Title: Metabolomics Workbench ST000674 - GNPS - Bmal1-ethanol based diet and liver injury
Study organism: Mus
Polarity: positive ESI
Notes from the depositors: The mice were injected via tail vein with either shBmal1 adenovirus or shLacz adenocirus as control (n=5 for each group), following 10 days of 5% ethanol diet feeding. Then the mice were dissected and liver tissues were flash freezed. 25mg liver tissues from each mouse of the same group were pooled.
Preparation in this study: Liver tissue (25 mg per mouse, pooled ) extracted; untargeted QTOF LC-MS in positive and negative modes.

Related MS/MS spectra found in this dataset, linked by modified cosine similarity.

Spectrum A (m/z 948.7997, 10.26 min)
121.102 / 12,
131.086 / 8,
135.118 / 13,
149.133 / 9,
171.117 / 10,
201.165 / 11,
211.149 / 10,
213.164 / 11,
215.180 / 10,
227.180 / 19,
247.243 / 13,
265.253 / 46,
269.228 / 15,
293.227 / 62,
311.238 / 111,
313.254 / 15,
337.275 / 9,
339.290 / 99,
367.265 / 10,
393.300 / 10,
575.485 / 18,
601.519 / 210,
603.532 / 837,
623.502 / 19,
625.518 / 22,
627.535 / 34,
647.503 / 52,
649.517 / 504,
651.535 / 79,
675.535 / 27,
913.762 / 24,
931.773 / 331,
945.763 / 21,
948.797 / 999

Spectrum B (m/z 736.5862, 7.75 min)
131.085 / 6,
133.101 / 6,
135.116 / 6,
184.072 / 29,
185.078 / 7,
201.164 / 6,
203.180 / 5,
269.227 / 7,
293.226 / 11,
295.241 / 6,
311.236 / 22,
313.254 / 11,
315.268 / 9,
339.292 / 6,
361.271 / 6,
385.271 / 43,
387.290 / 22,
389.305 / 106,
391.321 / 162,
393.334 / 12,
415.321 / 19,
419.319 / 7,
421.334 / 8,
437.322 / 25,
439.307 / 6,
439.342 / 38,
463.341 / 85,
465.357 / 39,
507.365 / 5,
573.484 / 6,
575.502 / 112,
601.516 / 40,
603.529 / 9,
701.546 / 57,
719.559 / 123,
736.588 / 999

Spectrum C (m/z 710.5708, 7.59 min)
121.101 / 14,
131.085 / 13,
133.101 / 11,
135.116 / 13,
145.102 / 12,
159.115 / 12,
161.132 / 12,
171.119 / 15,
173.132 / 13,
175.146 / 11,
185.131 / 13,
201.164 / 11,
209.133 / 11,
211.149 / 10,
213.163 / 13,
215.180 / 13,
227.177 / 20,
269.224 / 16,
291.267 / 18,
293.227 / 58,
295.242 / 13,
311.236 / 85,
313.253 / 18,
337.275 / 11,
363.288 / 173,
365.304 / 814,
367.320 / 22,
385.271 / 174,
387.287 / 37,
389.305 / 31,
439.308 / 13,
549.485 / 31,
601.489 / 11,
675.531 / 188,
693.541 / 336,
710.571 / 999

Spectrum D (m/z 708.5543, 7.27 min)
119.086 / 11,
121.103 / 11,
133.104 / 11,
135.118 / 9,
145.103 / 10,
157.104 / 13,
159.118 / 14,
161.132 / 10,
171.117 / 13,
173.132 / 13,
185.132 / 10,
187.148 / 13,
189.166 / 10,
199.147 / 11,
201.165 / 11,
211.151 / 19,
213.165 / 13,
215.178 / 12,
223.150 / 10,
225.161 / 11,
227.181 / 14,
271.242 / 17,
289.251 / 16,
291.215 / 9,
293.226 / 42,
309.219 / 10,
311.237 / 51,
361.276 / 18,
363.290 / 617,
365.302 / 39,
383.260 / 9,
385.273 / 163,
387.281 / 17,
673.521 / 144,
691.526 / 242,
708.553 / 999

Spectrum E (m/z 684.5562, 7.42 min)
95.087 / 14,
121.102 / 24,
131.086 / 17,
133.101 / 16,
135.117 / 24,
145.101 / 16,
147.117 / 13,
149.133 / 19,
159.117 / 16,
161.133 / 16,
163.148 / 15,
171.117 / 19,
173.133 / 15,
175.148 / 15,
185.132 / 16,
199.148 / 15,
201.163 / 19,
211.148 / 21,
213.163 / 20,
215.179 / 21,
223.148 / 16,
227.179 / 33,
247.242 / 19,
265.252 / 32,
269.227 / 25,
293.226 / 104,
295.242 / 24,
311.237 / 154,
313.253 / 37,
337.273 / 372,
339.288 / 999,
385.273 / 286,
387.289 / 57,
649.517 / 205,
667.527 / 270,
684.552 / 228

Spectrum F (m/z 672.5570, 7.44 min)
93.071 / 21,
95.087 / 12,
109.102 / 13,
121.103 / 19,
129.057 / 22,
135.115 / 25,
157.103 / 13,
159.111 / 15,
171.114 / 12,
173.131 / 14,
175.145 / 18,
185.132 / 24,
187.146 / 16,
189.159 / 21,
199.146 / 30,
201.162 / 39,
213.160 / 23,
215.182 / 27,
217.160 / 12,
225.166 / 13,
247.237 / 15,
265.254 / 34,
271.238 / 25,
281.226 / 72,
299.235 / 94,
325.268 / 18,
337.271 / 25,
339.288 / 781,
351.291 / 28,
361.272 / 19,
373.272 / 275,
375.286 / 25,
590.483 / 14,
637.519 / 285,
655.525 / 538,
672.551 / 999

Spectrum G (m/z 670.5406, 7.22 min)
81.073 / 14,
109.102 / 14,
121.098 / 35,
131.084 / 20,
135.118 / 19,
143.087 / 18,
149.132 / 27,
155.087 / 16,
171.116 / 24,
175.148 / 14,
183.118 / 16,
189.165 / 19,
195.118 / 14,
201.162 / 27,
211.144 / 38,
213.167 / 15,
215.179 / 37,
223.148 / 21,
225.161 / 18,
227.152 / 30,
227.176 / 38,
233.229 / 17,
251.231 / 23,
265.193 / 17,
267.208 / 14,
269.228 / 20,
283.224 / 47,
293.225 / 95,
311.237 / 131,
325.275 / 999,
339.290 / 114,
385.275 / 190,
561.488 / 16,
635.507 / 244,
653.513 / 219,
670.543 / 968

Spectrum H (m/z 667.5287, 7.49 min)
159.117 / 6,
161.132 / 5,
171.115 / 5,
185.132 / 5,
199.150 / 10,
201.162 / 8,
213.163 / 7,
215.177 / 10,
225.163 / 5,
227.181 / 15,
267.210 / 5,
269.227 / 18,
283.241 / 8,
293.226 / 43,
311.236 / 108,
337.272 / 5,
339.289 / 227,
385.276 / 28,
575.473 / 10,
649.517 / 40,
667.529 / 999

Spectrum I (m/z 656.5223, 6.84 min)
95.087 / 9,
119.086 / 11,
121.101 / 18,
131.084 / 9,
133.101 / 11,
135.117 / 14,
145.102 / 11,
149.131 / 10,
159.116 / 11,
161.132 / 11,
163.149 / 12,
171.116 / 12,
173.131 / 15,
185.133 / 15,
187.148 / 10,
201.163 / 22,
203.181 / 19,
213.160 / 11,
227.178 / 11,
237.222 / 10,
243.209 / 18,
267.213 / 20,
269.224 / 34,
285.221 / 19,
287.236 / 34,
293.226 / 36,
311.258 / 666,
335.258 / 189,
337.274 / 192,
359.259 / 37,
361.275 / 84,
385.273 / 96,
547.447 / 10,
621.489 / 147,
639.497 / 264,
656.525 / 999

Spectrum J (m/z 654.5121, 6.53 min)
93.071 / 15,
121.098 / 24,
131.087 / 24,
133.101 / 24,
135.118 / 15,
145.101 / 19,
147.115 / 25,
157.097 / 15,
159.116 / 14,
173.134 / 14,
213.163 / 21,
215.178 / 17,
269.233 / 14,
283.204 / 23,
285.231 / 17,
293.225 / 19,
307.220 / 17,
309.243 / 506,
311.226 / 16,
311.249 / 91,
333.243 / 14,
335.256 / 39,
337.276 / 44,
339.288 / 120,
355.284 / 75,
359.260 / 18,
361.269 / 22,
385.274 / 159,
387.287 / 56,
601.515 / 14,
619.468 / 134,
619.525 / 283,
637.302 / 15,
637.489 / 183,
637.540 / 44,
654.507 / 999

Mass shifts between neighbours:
E to C: +26.015, +C2H2
E to D: +23.998, +C2
F to E: +11.999, +C
E to A: +264.244, +C18H32O
I to E: +28.034, +C2H4
H to E: +17.028, +H3N
J to E: +30.044, +C2H6
C to B: +26.015, +C2H2
G to D: +38.014, +C3H2

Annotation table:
E: DG 40:7, C43H70O5, [M+NH4]+; diacylglycerol by its class-specific fragments.
C: Peaks explained: 675.531 C45H71O4+, 365.304 C23H41O3+, 363.288 C23H39O3+, 311.236 C22H31O+, 293.227 C22H29+. Fragments are those of a diacylglycerol. Mass fits DG 20:2_22:6, C45H72O5, as [M+NH4]+. Double-bond positions are not determined.
D: Fragment formulas: 673.521 C45H69O4+, 385.273 C25H37O3+, 363.290 C23H39O3+, 311.237 C22H31O+, 293.226 C22H29+. Level 3: DG 20:3_22:6 | C45H70O5 | [M+NH4]+.
F: Fragment formulas: 637.519 C42H69O4+, 339.288 C21H39O3+. diacylglycerol; DG 18:1_21:5; C42H70O5; [M+NH4]+.
A: [M+NH4]+ of TG 58:8, C61H102O6 (rule-based lipid annotation).
I: diacylglycerol; DG 38:7; C41H66O5; [M+NH4]+.
H: Composition C43H71O5+; not identified further. Class: Glycerolipids.
J: diacylglycerol; DG 16:2_22:6; C41H64O5; [M+NH4]+.
B: Level 3: DG 44:9 | C47H74O5 | [M+NH4]+.
G: Level 3: DG 17:1_22:6 | C42H68O5 | [M+NH4]+. Double-bond positions are not determined.
